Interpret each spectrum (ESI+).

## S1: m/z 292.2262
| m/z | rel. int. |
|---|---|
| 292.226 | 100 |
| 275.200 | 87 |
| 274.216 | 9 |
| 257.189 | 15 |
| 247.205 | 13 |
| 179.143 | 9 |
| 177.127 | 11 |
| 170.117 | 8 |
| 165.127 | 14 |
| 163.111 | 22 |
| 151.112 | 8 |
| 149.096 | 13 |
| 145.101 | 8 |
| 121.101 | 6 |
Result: Composition C18H30NO2+; not identified further. Elutes at 9.0 min.
Annotated peaks: 292.226 precursor; 275.200 C18H27O2+; 274.216 C18H28NO+; 257.189 C18H25O+; 247.205 C17H27O+; 179.143 C12H19O+; 177.127 C12H17O+; 170.117 C9H16NO2+; 165.127 C11H17O+; 163.111 C11H15O+; 151.112 C10H15O+; 149.096 C10H13O+; 145.101 C11H13+; 121.101 C9H13+

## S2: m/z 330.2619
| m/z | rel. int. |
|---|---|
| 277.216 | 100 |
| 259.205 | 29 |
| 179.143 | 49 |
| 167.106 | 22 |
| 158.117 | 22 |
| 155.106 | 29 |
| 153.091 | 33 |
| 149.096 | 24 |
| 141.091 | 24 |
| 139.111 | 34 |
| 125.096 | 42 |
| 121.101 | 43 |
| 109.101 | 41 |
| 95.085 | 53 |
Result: Composition C18H36NO4+; not identified further. Elutes at 6.7 min.
Annotated peaks: 277.216 C18H29O2+; 259.205 C18H27O+; 179.143 C12H19O+; 167.106 C10H15O2+; 158.117 C8H16NO2+; 155.106 C9H15O2+; 153.091 C9H13O2+; 149.096 C10H13O+; 141.091 C8H13O2+; 139.111 C9H15O+; 125.096 C8H13O+; 121.101 C9H13+; 109.101 C8H13+; 95.085 C7H11+

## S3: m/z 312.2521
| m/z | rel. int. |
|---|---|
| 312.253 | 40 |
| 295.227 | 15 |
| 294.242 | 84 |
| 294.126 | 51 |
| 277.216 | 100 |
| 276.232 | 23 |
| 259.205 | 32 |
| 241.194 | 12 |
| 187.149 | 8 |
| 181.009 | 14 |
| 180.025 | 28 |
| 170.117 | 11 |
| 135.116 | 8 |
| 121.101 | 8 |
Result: Composition C18H34NO3+; not identified further. Elutes at 5.0 min.
Annotated peaks: 312.253 precursor; 295.227 C18H31O3+; 294.242 C18H32NO2+; 277.216 C18H29O2+; 276.232 C18H30NO+; 259.205 C18H27O+; 241.194 C18H25+; 170.117 C9H16NO2+; 135.116 C10H15+; 121.101 C9H13+

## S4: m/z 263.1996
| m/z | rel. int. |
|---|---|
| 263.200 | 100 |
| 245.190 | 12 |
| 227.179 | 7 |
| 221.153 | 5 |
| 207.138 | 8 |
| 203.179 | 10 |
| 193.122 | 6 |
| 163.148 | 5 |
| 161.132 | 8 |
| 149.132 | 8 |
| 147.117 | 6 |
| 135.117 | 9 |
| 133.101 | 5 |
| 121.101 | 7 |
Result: Composition C17H27O2+; not identified further. Elutes at 8.1 min.
Annotated peaks: 263.200 precursor; 245.190 C17H25O+; 227.179 C17H23+; 221.153 C14H21O2+; 207.138 C13H19O2+; 203.179 C15H23+; 193.122 C12H17O2+; 163.148 C12H19+; 161.132 C12H17+; 149.132 C11H17+; 147.117 C11H15+; 135.117 C10H15+; 133.101 C10H13+; 121.101 C9H13+

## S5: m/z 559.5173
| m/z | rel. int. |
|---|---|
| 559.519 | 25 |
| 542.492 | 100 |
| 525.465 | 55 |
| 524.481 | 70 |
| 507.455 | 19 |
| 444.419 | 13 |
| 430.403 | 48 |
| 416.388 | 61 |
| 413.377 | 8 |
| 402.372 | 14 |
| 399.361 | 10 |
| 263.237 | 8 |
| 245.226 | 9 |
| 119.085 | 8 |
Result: Best ion formula, uncertain: C36H67N2O2+. Elutes at 12.6 min.
Annotated peaks: 559.519 precursor; 542.492 C36H64NO2+; 524.481 C36H62NO+; 444.419 C30H54NO+; 430.403 C29H52NO+; 416.388 C28H50NO+; 413.377 C29H49O+; 402.372 C27H48NO+; 399.361 C28H47O+; 263.237 C18H31O+; 245.226 C18H29+; 119.085 C9H11+

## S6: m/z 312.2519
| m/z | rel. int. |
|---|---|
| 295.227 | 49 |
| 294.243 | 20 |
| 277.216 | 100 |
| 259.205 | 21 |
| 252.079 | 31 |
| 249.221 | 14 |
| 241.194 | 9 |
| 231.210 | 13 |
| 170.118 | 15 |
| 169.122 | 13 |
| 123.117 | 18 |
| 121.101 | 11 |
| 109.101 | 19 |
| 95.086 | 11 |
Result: Composition C18H34NO3+; not identified further. Elutes at 6.7 min.
Annotated peaks: 295.227 C18H31O3+; 294.243 C18H32NO2+; 277.216 C18H29O2+; 259.205 C18H27O+; 249.221 C17H29O+; 241.194 C18H25+; 231.210 C17H27+; 170.118 C9H16NO2+; 169.122 C10H17O2+; 123.117 C9H15+; 121.101 C9H13+; 109.101 C8H13+; 95.086 C7H11+

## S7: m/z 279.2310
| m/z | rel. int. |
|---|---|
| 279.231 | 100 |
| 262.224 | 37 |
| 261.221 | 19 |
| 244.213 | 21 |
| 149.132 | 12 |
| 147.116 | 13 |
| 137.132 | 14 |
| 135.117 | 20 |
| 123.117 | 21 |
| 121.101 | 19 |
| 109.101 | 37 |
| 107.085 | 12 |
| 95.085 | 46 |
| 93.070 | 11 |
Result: Composition C18H31O2+; not identified further. Elutes at 8.4 min.
Annotated peaks: 279.231 precursor; 261.221 C18H29O+; 149.132 C11H17+; 147.116 C11H15+; 137.132 C10H17+; 135.117 C10H15+; 123.117 C9H15+; 121.101 C9H13+; 109.101 C8H13+; 107.085 C8H11+; 95.085 C7H11+; 93.070 C7H9+

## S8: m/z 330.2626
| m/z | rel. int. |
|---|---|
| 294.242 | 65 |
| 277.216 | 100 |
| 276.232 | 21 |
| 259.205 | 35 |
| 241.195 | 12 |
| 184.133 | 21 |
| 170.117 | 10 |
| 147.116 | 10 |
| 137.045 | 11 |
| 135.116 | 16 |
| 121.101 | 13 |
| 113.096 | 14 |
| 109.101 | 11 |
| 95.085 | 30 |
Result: Composition C18H36NO4+; not identified further. Elutes at 4.7 min.
Annotated peaks: 294.242 C18H32NO2+; 277.216 C18H29O2+; 276.232 C18H30NO+; 259.205 C18H27O+; 241.195 C18H25+; 184.133 C10H18NO2+; 170.117 C9H16NO2+; 147.116 C11H15+; 135.116 C10H15+; 121.101 C9H13+; 113.096 C7H13O+; 109.101 C8H13+; 95.085 C7H11+

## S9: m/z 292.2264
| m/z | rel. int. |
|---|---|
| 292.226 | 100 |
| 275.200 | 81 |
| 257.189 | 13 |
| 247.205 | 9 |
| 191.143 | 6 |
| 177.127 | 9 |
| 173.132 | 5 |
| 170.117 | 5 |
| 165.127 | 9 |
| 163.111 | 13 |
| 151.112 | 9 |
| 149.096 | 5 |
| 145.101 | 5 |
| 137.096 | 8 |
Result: Composition C18H30NO2+; not identified further. Elutes at 6.9 min.
Annotated peaks: 292.226 precursor; 275.200 C18H27O2+; 257.189 C18H25O+; 247.205 C17H27O+; 191.143 C13H19O+; 177.127 C12H17O+; 173.132 C13H17+; 170.117 C9H16NO2+; 165.127 C11H17O+; 163.111 C11H15O+; 151.112 C10H15O+; 149.096 C10H13O+; 145.101 C11H13+; 137.096 C9H13O+

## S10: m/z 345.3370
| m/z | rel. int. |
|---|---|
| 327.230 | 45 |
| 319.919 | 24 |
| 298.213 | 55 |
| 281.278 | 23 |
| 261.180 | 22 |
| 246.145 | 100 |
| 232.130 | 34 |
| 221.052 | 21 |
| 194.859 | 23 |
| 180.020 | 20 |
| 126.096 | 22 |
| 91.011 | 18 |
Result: Unassigned. Elutes at 13.0 min.

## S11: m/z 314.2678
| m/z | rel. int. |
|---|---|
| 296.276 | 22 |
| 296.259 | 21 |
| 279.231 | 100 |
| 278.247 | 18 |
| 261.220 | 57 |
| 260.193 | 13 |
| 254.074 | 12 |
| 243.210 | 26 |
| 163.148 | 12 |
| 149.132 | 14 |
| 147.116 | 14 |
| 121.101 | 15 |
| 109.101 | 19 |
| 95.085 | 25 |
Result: Composition C18H36NO3+; not identified further. Elutes at 7.0 min.
Annotated peaks: 296.259 C18H34NO2+; 279.231 C18H31O2+; 278.247 C18H32NO+; 261.220 C18H29O+; 243.210 C18H27+; 163.148 C12H19+; 149.132 C11H17+; 147.116 C11H15+; 121.101 C9H13+; 109.101 C8H13+; 95.085 C7H11+

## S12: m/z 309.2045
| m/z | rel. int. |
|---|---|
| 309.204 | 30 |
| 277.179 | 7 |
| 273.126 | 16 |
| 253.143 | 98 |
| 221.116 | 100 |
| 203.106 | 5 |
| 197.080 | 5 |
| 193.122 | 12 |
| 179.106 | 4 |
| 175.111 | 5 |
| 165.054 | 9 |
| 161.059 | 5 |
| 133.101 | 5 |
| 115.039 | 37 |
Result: C18H29O4+; most likely C18H28O4 as [M+H]+. No structure assigned. Elutes at 11.2 min.
Annotated peaks: 309.204 precursor; 277.179 C17H25O3+; 253.143 C14H21O4+; 221.116 C13H17O3+; 197.080 C10H13O4+; 193.122 C12H17O2+; 179.106 C11H15O2+; 175.111 C12H15O+; 165.054 C9H9O3+; 161.059 C10H9O2+; 133.101 C10H13+; 115.039 C5H7O3+

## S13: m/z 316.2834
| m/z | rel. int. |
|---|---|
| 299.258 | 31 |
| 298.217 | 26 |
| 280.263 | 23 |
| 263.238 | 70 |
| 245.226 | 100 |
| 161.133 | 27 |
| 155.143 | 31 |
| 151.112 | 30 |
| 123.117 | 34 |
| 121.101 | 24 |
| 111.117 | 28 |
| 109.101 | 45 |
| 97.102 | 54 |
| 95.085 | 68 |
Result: Composition C18H38NO3+; not identified further. Elutes at 9.8 min.
Annotated peaks: 299.258 C18H35O3+; 280.263 C18H34NO+; 245.226 C18H29+; 161.133 C12H17+; 155.143 C10H19O+; 151.112 C10H15O+; 123.117 C9H15+; 121.101 C9H13+; 111.117 C8H15+; 109.101 C8H13+; 97.102 C7H13+; 95.085 C7H11+

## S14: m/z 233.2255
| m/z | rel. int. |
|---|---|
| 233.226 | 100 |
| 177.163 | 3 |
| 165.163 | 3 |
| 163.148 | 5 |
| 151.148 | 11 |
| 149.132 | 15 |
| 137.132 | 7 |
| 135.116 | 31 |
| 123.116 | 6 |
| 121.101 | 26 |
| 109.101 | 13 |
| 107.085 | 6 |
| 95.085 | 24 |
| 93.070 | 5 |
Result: Composition C17H29+; not identified further. Elutes at 10.6 min.
Annotated peaks: 233.226 precursor; 177.163 C13H21+; 165.163 C12H21+; 163.148 C12H19+; 151.148 C11H19+; 149.132 C11H17+; 137.132 C10H17+; 135.116 C10H15+; 123.116 C9H15+; 121.101 C9H13+; 109.101 C8H13+; 107.085 C8H11+; 95.085 C7H11+; 93.070 C7H9+

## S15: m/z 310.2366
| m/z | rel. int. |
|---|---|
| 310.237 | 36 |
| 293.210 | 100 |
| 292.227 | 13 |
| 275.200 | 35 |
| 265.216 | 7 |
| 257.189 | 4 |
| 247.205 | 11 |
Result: Composition C18H32NO3+; not identified further. Elutes at 8.1 min.
Annotated peaks: 310.237 precursor; 293.210 C18H29O3+; 292.227 C18H30NO2+; 275.200 C18H27O2+; 265.216 C17H29O2+; 257.189 C18H25O+; 247.205 C17H27O+

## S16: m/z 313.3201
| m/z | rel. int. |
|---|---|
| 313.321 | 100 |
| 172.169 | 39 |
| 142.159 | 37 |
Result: C19H41N2O+; most likely C19H40N2O as [M+H]+. No structure assigned. Elutes at 11.4 min.
Possible structures for C19H40N2O [M+H]+ (probability): 0.10 CCCCCCCCNCCC(=O)NCCCCCCCC (in silico); 0.90 other
Annotated peaks: 313.321 precursor; 172.169 C10H22NO+; 142.159 C9H20N+

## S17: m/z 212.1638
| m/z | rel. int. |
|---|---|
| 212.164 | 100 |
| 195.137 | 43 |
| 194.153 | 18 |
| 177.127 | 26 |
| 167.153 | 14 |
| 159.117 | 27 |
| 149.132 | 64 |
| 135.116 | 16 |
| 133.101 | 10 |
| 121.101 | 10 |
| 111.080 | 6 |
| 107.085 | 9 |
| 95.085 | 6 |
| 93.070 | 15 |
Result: Composition C12H22NO2+; not identified further. Elutes at 4.9 min.
Annotated peaks: 212.164 precursor; 195.137 C12H19O2+; 194.153 C12H20NO+; 177.127 C12H17O+; 159.117 C12H15+; 149.132 C11H17+; 135.116 C10H15+; 133.101 C10H13+; 121.101 C9H13+; 111.080 C7H11O+; 107.085 C8H11+; 95.085 C7H11+; 93.070 C7H9+

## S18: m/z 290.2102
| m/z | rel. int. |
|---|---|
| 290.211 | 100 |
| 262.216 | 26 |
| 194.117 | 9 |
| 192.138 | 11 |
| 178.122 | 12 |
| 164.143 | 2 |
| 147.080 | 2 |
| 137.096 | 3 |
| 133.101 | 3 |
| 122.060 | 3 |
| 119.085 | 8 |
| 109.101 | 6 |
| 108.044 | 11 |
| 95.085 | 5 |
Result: Composition C18H28NO2+; not identified further. Elutes at 14.1 min.
Annotated peaks: 290.211 precursor; 262.216 C17H28NO+; 194.117 C11H16NO2+; 192.138 C12H18NO+; 178.122 C11H16NO+; 164.143 C11H18N+; 147.080 C10H11O+; 137.096 C9H13O+; 133.101 C10H13+; 122.060 C7H8NO+; 119.085 C9H11+; 109.101 C8H13+; 108.044 C6H6NO+; 95.085 C7H11+

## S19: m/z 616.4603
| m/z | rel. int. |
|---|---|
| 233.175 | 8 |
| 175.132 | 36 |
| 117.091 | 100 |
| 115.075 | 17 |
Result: PPG (10), CC(O)COC(C)COC(C)COC(C)COC(C)COC(C)COC(C)COC(C)COC(C)COC(C)CO or a close isomer (C30H62O11, [M+NH4]+). Elutes at 8.4 min.
Possible structures for C30H62O11 [M+NH4]+ (probability): 0.46 PPG (10), CC(O)COC(C)COC(C)COC(C)COC(C)COC(C)COC(C)COC(C)COC(C)COC(C)CO; 0.10 CC(O)COC(C)COC(C)COC(C)COC(C)COCC(C)OCC(C)OCC(C)OCC(C)OCC(C)O; 0.44 other
Annotated peaks: 233.175 C12H25O4+; 175.132 C9H19O3+; 117.091 C6H13O2+; 115.075 C6H11O2+

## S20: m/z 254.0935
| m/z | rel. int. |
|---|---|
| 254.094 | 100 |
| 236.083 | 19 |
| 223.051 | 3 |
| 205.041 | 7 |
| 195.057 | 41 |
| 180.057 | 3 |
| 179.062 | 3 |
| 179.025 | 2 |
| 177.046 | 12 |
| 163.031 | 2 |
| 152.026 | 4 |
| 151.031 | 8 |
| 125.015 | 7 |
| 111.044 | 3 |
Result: C13H17ClNO2+; most likely C13H16ClNO2 as [M+H]+. No structure assigned. Elutes at 4.1 min.
Possible structures for C13H16ClNO2 [M+H]+ (probability): 0.38 Cyclohexanone, 2-(2-chlorophenyl)-6-hydroxy-2-(methylamino), CNC1(c2ccccc2Cl)CCCC(O)C1=O; 0.11 CNC1(c2ccccc2Cl)CCC(O)CC1=O; 0.06 4-Hydroxyketamine, CNC1(c2ccccc2Cl)CC(O)CCC1=O; 0.45 other
Annotated peaks: 254.094 precursor; 236.083 C13H15ClNO+; 223.051 C12H12ClO2+; 205.041 C12H10ClO+; 195.057 C11H12ClO+; 180.057 C10H11ClN+; 179.062 C11H12Cl+; 179.025 C10H8ClO+; 177.046 C11H10Cl+; 163.031 C10H8Cl+; 152.026 C8H7ClN+; 151.031 C9H8Cl+; 125.015 C7H6Cl+; 111.044 C6H7O2+

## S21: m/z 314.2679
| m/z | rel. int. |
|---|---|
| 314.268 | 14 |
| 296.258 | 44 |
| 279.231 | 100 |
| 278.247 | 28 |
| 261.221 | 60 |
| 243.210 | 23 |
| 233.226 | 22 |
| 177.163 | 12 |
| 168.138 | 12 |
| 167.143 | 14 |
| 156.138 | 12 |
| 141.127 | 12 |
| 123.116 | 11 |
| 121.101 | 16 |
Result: Composition C18H36NO3+; not identified further. Elutes at 9.2 min.
Annotated peaks: 314.268 precursor; 296.258 C18H34NO2+; 279.231 C18H31O2+; 278.247 C18H32NO+; 261.221 C18H29O+; 243.210 C18H27+; 233.226 C17H29+; 168.138 C10H18NO+; 167.143 C11H19O+; 156.138 C9H18NO+; 141.127 C9H17O+; 123.116 C9H15+; 121.101 C9H13+

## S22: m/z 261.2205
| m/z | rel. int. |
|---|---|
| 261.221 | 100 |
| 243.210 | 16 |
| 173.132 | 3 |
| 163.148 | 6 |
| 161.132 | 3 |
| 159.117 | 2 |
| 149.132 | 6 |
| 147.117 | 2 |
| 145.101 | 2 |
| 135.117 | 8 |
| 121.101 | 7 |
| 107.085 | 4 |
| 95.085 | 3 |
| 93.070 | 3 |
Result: Composition C18H29O+; not identified further. Elutes at 8.9 min.
Annotated peaks: 261.221 precursor; 243.210 C18H27+; 173.132 C13H17+; 163.148 C12H19+; 161.132 C12H17+; 159.117 C12H15+; 149.132 C11H17+; 147.117 C11H15+; 145.101 C11H13+; 135.117 C10H15+; 121.101 C9H13+; 107.085 C8H11+; 95.085 C7H11+; 93.070 C7H9+

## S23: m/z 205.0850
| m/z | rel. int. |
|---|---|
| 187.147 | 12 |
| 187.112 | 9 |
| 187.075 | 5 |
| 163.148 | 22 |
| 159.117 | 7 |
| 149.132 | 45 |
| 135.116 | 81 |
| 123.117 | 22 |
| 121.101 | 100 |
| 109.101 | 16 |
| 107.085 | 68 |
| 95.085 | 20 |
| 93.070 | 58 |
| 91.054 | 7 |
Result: Composition C12H13O3+; not identified further. Elutes at 13.1 min.
Annotated peaks: 187.075 C12H11O2+; 121.101 C9H13+; 107.085 C8H11+; 93.070 C7H9+; 91.054 C7H7+

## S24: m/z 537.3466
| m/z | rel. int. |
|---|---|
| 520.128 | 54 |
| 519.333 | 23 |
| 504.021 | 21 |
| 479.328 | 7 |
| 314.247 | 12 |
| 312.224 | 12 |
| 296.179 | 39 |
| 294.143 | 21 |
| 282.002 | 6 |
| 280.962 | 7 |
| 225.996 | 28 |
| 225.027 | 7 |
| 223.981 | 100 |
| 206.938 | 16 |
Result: Unknown. Elutes at 6.0 min.

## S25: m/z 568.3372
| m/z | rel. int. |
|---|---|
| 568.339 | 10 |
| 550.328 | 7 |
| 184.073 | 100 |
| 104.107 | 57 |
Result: [M+H]+ of LPC 22:6, C30H50NO7P (rule-based lipid annotation). Elutes at 14.9 min.
Annotated peaks: 568.339 precursor; 550.328 C30H49NO6P+; 184.073 C5H15NO4P+; 104.107 C5H14NO+

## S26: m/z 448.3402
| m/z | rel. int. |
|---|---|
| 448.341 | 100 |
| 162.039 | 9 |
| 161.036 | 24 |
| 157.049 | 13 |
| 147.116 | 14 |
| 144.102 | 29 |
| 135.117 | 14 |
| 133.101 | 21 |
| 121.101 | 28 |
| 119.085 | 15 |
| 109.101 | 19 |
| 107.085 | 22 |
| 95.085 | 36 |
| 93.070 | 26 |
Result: Composition C27H46NO4+; not identified further. Elutes at 14.8 min.
Annotated peaks: 448.341 precursor; 157.049 C7H9O4+; 147.116 C11H15+; 144.102 C7H14NO2+; 135.117 C10H15+; 133.101 C10H13+; 121.101 C9H13+; 119.085 C9H11+; 109.101 C8H13+; 107.085 C8H11+; 95.085 C7H11+; 93.070 C7H9+

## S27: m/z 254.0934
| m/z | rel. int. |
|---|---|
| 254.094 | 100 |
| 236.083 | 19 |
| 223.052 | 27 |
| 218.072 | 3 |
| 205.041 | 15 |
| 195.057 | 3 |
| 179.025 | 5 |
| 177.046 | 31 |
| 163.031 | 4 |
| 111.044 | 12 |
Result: C13H17ClNO2+; most likely C13H16ClNO2 as [M+H]+. No structure assigned. Elutes at 5.2 min.
Possible structures for C13H16ClNO2 [M+H]+ (probability): 0.24 Cyclohexanone, 2-(2-chlorophenyl)-6-hydroxy-2-(methylamino), CNC1(c2ccccc2Cl)CCCC(O)C1=O; 0.17 4-Hydroxyketamine, CNC1(c2ccccc2Cl)CC(O)CCC1=O; 0.13 CNC1(c2ccccc2Cl)CCC(O)CC1=O; 0.46 other
Annotated peaks: 254.094 precursor; 236.083 C13H15ClNO+; 223.052 C12H12ClO2+; 218.072 C13H13ClN+; 205.041 C12H10ClO+; 195.057 C11H12ClO+; 179.025 C10H8ClO+; 177.046 C11H10Cl+; 163.031 C10H8Cl+; 111.044 C6H7O2+

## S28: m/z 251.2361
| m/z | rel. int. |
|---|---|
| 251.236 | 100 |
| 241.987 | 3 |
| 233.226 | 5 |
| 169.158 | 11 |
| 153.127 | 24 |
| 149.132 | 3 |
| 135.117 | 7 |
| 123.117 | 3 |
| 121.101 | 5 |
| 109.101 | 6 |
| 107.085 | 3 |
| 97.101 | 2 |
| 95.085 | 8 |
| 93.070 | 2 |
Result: Composition C17H31O+; not identified further. Elutes at 12.9 min.
Annotated peaks: 251.236 precursor; 233.226 C17H29+; 169.158 C11H21O+; 153.127 C10H17O+; 149.132 C11H17+; 135.117 C10H15+; 123.117 C9H15+; 121.101 C9H13+; 109.101 C8H13+; 107.085 C8H11+; 97.101 C7H13+; 95.085 C7H11+; 93.070 C7H9+

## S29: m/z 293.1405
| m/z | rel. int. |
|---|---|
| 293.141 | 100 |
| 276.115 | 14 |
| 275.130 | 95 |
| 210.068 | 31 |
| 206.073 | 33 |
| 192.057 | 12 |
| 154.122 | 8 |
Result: C16H22ClN2O+; most likely C16H21ClN2O as [M+H]+. No structure assigned. Elutes at 5.9 min.
Annotated peaks: 293.141 precursor; 276.115 C16H19ClNO+; 275.130 C16H20ClN2+; 210.068 C11H13ClNO+; 206.073 C12H13ClN+; 192.057 C11H11ClN+; 154.122 C9H16NO+

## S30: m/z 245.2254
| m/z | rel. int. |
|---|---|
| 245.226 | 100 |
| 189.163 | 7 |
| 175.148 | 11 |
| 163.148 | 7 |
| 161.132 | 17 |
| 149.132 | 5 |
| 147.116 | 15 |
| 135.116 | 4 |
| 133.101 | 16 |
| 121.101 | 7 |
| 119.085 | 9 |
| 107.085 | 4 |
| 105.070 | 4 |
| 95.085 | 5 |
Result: Composition C18H29+; not identified further. Elutes at 15.7 min.
Annotated peaks: 245.226 precursor; 189.163 C14H21+; 175.148 C13H19+; 163.148 C12H19+; 161.132 C12H17+; 149.132 C11H17+; 147.116 C11H15+; 135.116 C10H15+; 133.101 C10H13+; 121.101 C9H13+; 119.085 C9H11+; 107.085 C8H11+; 105.070 C8H9+; 95.085 C7H11+

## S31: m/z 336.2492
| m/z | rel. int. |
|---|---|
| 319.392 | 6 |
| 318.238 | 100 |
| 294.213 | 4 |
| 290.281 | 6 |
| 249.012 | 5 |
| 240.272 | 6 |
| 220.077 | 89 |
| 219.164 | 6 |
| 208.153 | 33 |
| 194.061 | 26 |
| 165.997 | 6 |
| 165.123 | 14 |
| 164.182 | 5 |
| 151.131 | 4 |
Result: No annotation. Elutes at 12.9 min.

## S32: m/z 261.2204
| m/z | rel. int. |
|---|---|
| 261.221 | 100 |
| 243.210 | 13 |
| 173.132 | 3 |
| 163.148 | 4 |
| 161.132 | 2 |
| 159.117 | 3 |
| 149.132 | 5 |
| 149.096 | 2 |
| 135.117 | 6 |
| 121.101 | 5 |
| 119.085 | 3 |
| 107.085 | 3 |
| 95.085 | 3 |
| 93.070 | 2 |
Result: Composition C18H29O+; not identified further. Elutes at 12.3 min.
Annotated peaks: 261.221 precursor; 243.210 C18H27+; 173.132 C13H17+; 163.148 C12H19+; 161.132 C12H17+; 159.117 C12H15+; 149.132 C11H17+; 149.096 C10H13O+; 135.117 C10H15+; 121.101 C9H13+; 119.085 C9H11+; 107.085 C8H11+; 95.085 C7H11+; 93.070 C7H9+

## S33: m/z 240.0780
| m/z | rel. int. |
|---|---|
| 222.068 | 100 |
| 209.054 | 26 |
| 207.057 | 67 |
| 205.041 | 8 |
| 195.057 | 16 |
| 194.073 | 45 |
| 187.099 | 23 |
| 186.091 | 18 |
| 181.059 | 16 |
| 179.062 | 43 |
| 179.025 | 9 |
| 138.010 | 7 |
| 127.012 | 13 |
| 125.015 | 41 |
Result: Composition C12H15ClNO2+; not identified further. Elutes at 5.7 min.
Annotated peaks: 222.068 C12H13ClNO+; 205.041 C12H10ClO+; 195.057 C11H12ClO+; 194.073 C11H13ClN+; 187.099 C12H13NO+•; 186.091 C12H12NO+; 179.062 C11H12Cl+; 179.025 C10H8ClO+; 138.010 C7H5ClN+; 125.015 C7H6Cl+

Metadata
Organism: Mus musculus
Acquired on: LTQ Orbitrap Velos
Preparation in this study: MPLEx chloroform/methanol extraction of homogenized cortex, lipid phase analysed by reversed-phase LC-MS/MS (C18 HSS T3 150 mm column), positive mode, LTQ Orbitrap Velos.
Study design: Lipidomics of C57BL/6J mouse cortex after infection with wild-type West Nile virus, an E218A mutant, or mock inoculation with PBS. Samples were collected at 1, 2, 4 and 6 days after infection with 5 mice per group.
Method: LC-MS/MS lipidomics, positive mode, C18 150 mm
Extract: MPLEx chloroform/methanol, lipid phase
Strain: C57BL/6J
Material: brain cortex
Time: 4 days
Treatment: West Nile virus E218A mutant
Project: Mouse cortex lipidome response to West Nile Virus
